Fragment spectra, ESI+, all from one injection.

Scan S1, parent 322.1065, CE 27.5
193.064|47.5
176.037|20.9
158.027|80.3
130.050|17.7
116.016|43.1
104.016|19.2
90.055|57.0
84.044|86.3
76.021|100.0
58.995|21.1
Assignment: Likely formula C11H19N3O6S ([M+H]+, ion C11H20N3O6S+).
Ranked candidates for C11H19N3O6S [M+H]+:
  homoglutathione, NC(CCC(=O)NC(CS)C(=O)NCCC(=O)O)C(=O)O 47%
  other 53%
Annotated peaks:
  m/z 58.995 C2H3S+
  m/z 76.021 C2H6NS+
  m/z 84.044 C4H6NO+
  m/z 90.055 C3H8NO2+
  m/z 104.016 C3H6NOS+
  m/z 116.016 C4H6NOS+
  m/z 130.050 C5H8NO3+
  m/z 158.027 C6H8NO2S+
  m/z 176.037 C6H10NO3S+
  m/z 193.064 C6H13N2O3S+

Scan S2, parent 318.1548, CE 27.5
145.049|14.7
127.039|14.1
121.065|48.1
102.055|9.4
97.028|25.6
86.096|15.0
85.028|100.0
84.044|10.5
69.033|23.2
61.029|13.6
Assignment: Ion formula C14H24NO7+; adduct and structure open. Class: Organooxygen compounds.
Annotated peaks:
  m/z 61.029 C2H5O2+
  m/z 69.033 C4H5O+
  m/z 85.028 C4H5O2+
  m/z 97.028 C5H5O2+
  m/z 121.065 C8H9O+
  m/z 127.039 C6H7O3+
  m/z 145.049 C6H9O4+

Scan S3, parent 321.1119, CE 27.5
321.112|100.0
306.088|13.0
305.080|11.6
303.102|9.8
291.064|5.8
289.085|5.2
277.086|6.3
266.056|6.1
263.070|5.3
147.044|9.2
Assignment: Ion formula C20H17O4+; adduct and structure open.
Annotated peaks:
  m/z 147.044 C9H7O2+
  m/z 263.070 C17H11O3+ (C3H6O lost)
  m/z 266.056 C16H10O4+•
  m/z 277.086 C18H13O3+ (C2H4O lost)
  m/z 289.085 C19H13O3+ (CH4O lost)
  m/z 291.064 C18H11O4+ (C2H6 lost)
  m/z 303.102 C20H15O3+ (H2O lost)
  m/z 305.080 C19H13O4+ (CH4 lost)
  m/z 306.088 C19H14O4+•
  m/z 321.112 precursor

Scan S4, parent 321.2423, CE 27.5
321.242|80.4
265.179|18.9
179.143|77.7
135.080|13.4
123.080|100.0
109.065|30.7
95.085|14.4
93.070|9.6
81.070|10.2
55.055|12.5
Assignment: Ion formula C20H33O3+; adduct and structure open.
Annotated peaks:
  m/z 55.055 C4H7+
  m/z 81.070 C6H9+
  m/z 93.070 C7H9+
  m/z 95.085 C7H11+
  m/z 109.065 C7H9O+
  m/z 123.080 C8H11O+
  m/z 135.080 C9H11O+
  m/z 179.143 C12H19O+
  m/z 265.179 C16H25O3+ (C4H8 lost)
  m/z 321.242 precursor

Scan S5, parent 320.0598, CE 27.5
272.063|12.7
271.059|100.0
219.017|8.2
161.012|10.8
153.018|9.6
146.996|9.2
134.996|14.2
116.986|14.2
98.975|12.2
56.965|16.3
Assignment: Unassigned.

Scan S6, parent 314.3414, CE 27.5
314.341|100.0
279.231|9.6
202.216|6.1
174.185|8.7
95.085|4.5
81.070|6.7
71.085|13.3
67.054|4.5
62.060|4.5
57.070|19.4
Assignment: Likely formula C20H43NO ([M+H]+, ion C20H44NO+). Class: Organonitrogen compounds.
Ranked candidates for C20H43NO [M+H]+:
  2-[decyl(octyl)amino]ethanol, CCCCCCCCCCN(CCO)CCCCCCCC 24%
  other 76%
Annotated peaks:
  m/z 57.070 C4H9+
  m/z 62.060 C2H8NO+
  m/z 67.054 C5H7+
  m/z 71.085 C5H11+
  m/z 81.070 C6H9+
  m/z 95.085 C7H11+
  m/z 174.185 C10H24NO+
  m/z 202.216 C12H28NO+
  m/z 314.341 precursor

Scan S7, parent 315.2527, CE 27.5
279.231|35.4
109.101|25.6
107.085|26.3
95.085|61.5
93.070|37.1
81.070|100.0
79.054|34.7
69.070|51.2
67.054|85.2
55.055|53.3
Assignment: Likely formula C18H34O4 ([M+H]+, ion C18H35O4+). Class: Fatty Acyls.
Annotated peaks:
  m/z 55.055 C4H7+
  m/z 67.054 C5H7+
  m/z 69.070 C5H9+
  m/z 79.054 C6H7+
  m/z 81.070 C6H9+
  m/z 93.070 C7H9+
  m/z 95.085 C7H11+
  m/z 107.085 C8H11+
  m/z 109.101 C8H13+
  m/z 279.231 C18H31O2+ (2 H2O lost)

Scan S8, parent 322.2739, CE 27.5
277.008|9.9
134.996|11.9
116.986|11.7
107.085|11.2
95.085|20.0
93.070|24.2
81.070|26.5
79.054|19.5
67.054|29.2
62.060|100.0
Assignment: Lipid: NAE 18:3 (C20H35NO2, [M+H]+). Double-bond position and branching are not determined.
Annotated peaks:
  m/z 62.060 C2H8NO+
  m/z 67.054 C5H7+
  m/z 79.054 C6H7+
  m/z 81.070 C6H9+
  m/z 93.070 C7H9+
  m/z 95.085 C7H11+
  m/z 107.085 C8H11+

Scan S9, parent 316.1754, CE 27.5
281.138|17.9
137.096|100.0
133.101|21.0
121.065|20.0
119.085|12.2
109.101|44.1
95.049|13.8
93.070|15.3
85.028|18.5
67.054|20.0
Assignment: Likely formula C15H22O6 ([M+NH4]+, ion C15H26NO6+).
Annotated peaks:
  m/z 67.054 C5H7+
  m/z 85.028 C4H5O2+
  m/z 93.070 C7H9+
  m/z 95.049 C6H7O+
  m/z 109.101 C8H13+
  m/z 119.085 C9H11+
  m/z 121.065 C8H9O+
  m/z 133.101 C10H13+
  m/z 137.096 C9H13O+
  m/z 281.138 C15H21O5+ (H2O + NH3 lost)

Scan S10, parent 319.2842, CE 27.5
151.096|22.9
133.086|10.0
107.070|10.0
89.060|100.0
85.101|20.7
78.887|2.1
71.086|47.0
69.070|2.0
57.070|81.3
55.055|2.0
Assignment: C18H38O4, seen as [M+H]+. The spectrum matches Triethylene Glycol Monododecyl Ether, CCCCCCCCCCCCOCCOCCOCCO (MSI level 2). Branching and double-bond position are not determined by this spectrum. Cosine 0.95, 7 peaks.
Annotated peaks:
  m/z 57.070 C4H9+
  m/z 71.086 C5H11+
  m/z 85.101 C6H13+
  m/z 107.070 C4H11O3+
  m/z 151.096 C6H15O4+

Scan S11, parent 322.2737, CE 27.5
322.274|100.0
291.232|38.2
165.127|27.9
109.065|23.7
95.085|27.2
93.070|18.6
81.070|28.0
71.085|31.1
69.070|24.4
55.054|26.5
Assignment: Ion formula C20H36NO2+; adduct and structure open.
Annotated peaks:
  m/z 55.054 C4H7+
  m/z 69.070 C5H9+
  m/z 71.085 C5H11+
  m/z 81.070 C6H9+
  m/z 93.070 C7H9+
  m/z 95.085 C7H11+
  m/z 109.065 C7H9O+
  m/z 165.127 C11H17O+
  m/z 291.232 C19H31O2+ (CH5N lost)
  m/z 322.274 precursor

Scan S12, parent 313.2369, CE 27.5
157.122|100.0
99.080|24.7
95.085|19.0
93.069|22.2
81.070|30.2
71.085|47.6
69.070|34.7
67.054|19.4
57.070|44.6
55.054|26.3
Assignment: Ion formula C18H33O4+; adduct and structure open.
Annotated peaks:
  m/z 55.054 C4H7+
  m/z 57.070 C4H9+
  m/z 67.054 C5H7+
  m/z 69.070 C5H9+
  m/z 71.085 C5H11+
  m/z 81.070 C6H9+
  m/z 93.069 C7H9+
  m/z 95.085 C7H11+
  m/z 99.080 C6H11O+
  m/z 157.122 C9H17O2+

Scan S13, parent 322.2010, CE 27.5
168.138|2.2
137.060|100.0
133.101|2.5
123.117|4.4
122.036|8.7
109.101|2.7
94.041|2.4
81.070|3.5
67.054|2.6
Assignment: Ion formula C18H28NO4+; adduct and structure open. Class: Phenols.
Annotated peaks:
  m/z 123.117 C9H15+
  m/z 137.060 C8H9O2+

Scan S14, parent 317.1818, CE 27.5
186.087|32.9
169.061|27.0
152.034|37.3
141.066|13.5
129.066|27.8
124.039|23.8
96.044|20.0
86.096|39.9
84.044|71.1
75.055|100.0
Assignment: Likely formula C13H24N4O5 ([M+H]+, ion C13H25N4O5+). Class: Carboxylic acids and derivatives.
Ranked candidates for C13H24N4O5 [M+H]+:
  Gly-Gln-Leu, CC(C)CC(NC(=O)C(CCC(N)=O)NC(=O)CN)C(=O)O 24%
  Gly-Gln-Ile, CCC(C)C(NC(=O)C(CCC(N)=O)NC(=O)CN)C(=O)O 4%
  other 72%
Annotated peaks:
  m/z 75.055 C2H7N2O+
  m/z 84.044 C4H6NO+
  m/z 86.096 C5H12N+
  m/z 96.044 C5H6NO+
  m/z 124.039 C6H6NO2+
  m/z 129.066 C5H9N2O2+
  m/z 141.066 C6H9N2O2+
  m/z 152.034 C7H6NO3+
  m/z 169.061 C7H9N2O3+
  m/z 186.087 C7H12N3O3+

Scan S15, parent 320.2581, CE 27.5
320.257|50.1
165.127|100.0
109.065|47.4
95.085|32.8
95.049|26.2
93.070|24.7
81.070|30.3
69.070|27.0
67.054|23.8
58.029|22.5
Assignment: Ion formula C20H34NO2+; adduct and structure open.
Annotated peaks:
  m/z 58.029 C2H4NO+
  m/z 67.054 C5H7+
  m/z 69.070 C5H9+
  m/z 81.070 C6H9+
  m/z 93.070 C7H9+
  m/z 95.049 C6H7O+
  m/z 95.085 C7H11+
  m/z 109.065 C7H9O+
  m/z 165.127 C11H17O+
  m/z 320.257 precursor

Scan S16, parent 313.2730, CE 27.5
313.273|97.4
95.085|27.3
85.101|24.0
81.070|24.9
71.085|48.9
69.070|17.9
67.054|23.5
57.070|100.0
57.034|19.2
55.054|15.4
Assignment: Ion formula C19H37O3+; adduct and structure open. Class: Glycerolipids.
Annotated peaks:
  m/z 55.054 C4H7+
  m/z 57.034 C3H5O+
  m/z 57.070 C4H9+
  m/z 67.054 C5H7+
  m/z 69.070 C5H9+
  m/z 71.085 C5H11+
  m/z 81.070 C6H9+
  m/z 85.101 C6H13+
  m/z 95.085 C7H11+
  m/z 313.273 precursor

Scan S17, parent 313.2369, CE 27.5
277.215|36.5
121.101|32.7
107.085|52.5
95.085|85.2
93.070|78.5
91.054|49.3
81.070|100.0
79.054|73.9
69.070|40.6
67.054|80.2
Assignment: Ion formula C18H33O4+; adduct and structure open.
Annotated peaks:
  m/z 67.054 C5H7+
  m/z 69.070 C5H9+
  m/z 79.054 C6H7+
  m/z 81.070 C6H9+
  m/z 91.054 C7H7+
  m/z 93.070 C7H9+
  m/z 95.085 C7H11+
  m/z 107.085 C8H11+
  m/z 121.101 C9H13+
  m/z 277.215 C18H29O2+ (2 H2O lost)

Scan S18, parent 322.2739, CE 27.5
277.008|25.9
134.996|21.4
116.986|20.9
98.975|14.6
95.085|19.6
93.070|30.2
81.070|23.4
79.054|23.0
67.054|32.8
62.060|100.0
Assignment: NAE 18:3, C20H35NO2, [M+H]+; N-acylethanolamine by its class-specific fragments. The chain is known only by its carbons and double bonds.
Annotated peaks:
  m/z 62.060 C2H8NO+
  m/z 67.054 C5H7+
  m/z 79.054 C6H7+
  m/z 81.070 C6H9+
  m/z 93.070 C7H9+
  m/z 95.085 C7H11+

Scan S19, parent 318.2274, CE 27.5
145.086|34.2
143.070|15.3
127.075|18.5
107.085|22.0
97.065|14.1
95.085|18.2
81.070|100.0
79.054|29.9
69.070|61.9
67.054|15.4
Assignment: Likely formula C16H28O5 ([M+NH4]+, ion C16H32NO5+).
Annotated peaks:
  m/z 67.054 C5H7+
  m/z 69.070 C5H9+
  m/z 79.054 C6H7+
  m/z 81.070 C6H9+
  m/z 95.085 C7H11+
  m/z 97.065 C6H9O+
  m/z 107.085 C8H11+
  m/z 127.075 C7H11O2+
  m/z 143.070 C7H11O3+
  m/z 145.086 C7H13O3+

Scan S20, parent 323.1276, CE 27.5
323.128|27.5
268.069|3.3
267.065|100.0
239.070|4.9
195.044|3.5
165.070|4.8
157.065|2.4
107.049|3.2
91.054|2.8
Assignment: [M+H]+ of C20H18O4: Licoflavone A, CC(C)=CCc1cc2c(=O)cc(-c3ccc(O)cc3)oc2cc1O, or an isomer much like it.
Annotated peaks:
  m/z 165.070 C13H9+
  m/z 239.070 C15H11O3+ (C5H8O lost)
  m/z 267.065 C16H11O4+ (C4H8 lost)
  m/z 323.128 precursor

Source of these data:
Species named by the depositors: Glycine max
Instrument: Q Exactive
Title: Reference metabolome of Glycine max, several tissues, redundant spectra removed
